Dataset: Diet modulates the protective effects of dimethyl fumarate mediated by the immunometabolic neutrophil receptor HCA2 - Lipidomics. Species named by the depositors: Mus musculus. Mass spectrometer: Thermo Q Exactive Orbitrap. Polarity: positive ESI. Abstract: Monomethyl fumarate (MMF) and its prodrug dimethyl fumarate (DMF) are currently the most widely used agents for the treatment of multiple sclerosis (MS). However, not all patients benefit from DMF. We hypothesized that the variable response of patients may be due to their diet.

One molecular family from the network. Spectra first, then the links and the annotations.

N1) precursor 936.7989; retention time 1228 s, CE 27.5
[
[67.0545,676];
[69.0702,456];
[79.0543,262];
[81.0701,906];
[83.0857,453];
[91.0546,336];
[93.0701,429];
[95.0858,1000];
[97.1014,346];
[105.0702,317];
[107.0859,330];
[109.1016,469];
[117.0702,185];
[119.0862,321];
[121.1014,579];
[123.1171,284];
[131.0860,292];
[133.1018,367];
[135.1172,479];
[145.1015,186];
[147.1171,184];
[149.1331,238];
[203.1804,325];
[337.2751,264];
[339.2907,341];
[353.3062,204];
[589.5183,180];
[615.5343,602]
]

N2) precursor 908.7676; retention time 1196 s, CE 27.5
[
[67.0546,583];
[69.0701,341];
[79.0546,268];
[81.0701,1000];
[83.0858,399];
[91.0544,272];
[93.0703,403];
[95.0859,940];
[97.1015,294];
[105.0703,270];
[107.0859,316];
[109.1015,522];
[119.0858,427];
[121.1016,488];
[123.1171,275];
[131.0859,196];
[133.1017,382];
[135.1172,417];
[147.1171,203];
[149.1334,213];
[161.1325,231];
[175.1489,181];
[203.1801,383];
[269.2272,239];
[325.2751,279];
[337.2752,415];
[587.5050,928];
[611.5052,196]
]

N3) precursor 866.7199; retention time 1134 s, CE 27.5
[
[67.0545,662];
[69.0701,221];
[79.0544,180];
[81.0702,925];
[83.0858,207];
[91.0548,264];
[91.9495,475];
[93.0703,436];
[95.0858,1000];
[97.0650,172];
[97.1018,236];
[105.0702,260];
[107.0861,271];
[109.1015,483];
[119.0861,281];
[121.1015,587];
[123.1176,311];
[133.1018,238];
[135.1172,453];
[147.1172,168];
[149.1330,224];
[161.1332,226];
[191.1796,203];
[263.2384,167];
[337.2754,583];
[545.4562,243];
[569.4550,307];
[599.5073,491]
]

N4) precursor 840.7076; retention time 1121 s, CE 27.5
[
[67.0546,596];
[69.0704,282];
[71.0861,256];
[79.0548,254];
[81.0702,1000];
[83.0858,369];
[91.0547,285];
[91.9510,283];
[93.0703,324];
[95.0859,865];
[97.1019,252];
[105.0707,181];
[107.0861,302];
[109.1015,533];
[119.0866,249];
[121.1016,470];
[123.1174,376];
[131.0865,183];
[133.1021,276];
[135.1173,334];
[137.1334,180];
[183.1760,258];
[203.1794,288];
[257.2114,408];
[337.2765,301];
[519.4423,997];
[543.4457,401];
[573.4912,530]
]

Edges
N1 - N2: 28.0313 (+C2H4)
N2 - N4: 68.0600 (+C5H8)
N2 - N3: 42.0477 (+C3H6)

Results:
N2: [M+NH4]+ of TG 55:7, C58H98O6 (rule-based lipid annotation).
N1: Tentative composition C60H106NO6+.
N4: Fragments: 519.4423 C33H59O4+, 95.0859 C7H11+, 81.0702 C6H9+. Lipid: TG 50:6 (C53H90O6, [M+NH4]+).
N3: [M+NH4]+ of TG 52:7, C55H92O6 (rule-based lipid annotation).
